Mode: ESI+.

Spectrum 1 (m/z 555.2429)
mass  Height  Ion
244.1291  100
245.1130  64
553.3345  34
211.1438  27
147.0751  14  C5H11N2O3+
136.0745  12  C8H10NO+
183.1495  11  C10H19N2O+
283.1438  9
120.0793  8  C8H10N+
310.2126  6
169.1344  5
246.1151  5
227.1021  4
ID: Ion C28H35N4O8+, likely [M+H]+ of C28H34N4O8; structure open. Likely class: Polypeptides. Eluted at 240 s.
Candidates for C28H34N4O8 [M+H]+, with the chance of each: NC(Cc1ccccc1)C(=O)NC(Cc1ccc(O)cc1)C(=O)N1CCCC1C(=O)NC(CCC(=O)O)C(=O)O (in silico) 0.21; none of these 0.79

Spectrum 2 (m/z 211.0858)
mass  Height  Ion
168.0680  100
211.0863  55  precursor
169.0741  28
193.0760  16  C13H9N2+
196.0627  13
167.0604  7  C11H7N2+
115.0528  5  C9H7+
ID: Ion C13H11N2O+, likely [M+H]+ of C13H10N2O; structure open. Eluted at 418 s.
Candidates for C13H10N2O [M+H]+, with the chance of each: Pyocyanin, C[n+]1c2ccccc2nc2c([O-])cccc21 0.30; 1-Methoxyphenazine, COc1cccc2nc3ccccc3nc12 0.17; 2-Methoxyphenazine, COc1ccc2nc3ccccc3nc2c1 0.06; none of these 0.47

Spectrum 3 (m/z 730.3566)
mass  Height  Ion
730.3582  100  precursor
244.1651  72
217.1331  16
340.1319  13
226.1547  10
488.2856  9
245.1680  9
147.1115  9  C6H15N2O2+
129.1008  5  C6H13N2O+
245.1285  3
459.2053  3
391.2339  3
ID: Ion C35H52N7O8S+, likely [M+H]+ of C35H51N7O8S; structure open. Eluted at 301 s.
Candidates for C35H51N7O8S [M+H]+, with the chance of each: CSCCC(NC(=O)C1CCC(=O)N1)C(=O)N1CCCC1C(=O)NC(Cc1ccccc1)C(=O)N1CCCC1C(=O)NC(CCCCN)C(=O)O (in silico) 0.23; none of these 0.77

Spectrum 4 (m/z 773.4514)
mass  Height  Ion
756.4299  100  C38H58N7O9+
312.1327  60
757.4335  49
512.2525  42
665.3284  40
370.2340  38
245.1847  38  C12H25N2O3+
445.2989  37
142.0853  34  C7H12NO2+
738.4153  34  C38H56N7O8+
734.3868  33
413.1796  31
631.3794  30
395.1686  30
159.0914  28  C10H11N2+
270.1225  26
227.1742  24  C12H23N2O2+
643.3451  23
257.1499  23
716.1276  23
229.1555  22  C16H21O+
494.2374  20
ID: Ion C38H61N8O9+, likely [M+NH4]+ of C38H57N7O9; structure open. Likely class: Peptidomimetics. Eluted at 477 s.
Candidates for C38H57N7O9 [M+NH4]+, with the chance of each: CCC(C)C1NC(=O)C(C(C)C)NC(=O)C(C(C)O)NC(=O)C(Cc2c[nH]c3ccccc23)NC(=O)C(NC(C)=O)C(C)OC(=O)C(CC(C)C)NC1=O 0.32; none of these 0.68

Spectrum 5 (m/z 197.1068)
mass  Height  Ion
197.1070  100  precursor
182.0832  44
154.0637  22  C11H8N+
181.0760  21  C12H9N2+
129.0684  19  C10H9+
128.0605  13
155.0721  9
183.0862  6
156.0797  6  C11H10N+
95.0831  3
195.0891  3
135.0434  2
ID: Ion C13H13N2+, likely [M+H]+ of C13H12N2; structure open. Eluted at 240 s.

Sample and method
Organism or sample type: Xenorhabdus
Instrument: impact
Preparation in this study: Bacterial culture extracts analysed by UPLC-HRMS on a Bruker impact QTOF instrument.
Data set: Xenorhabdus Photorhabdus GoetheUni
Tags: Xenorhabdus, Photorhabus
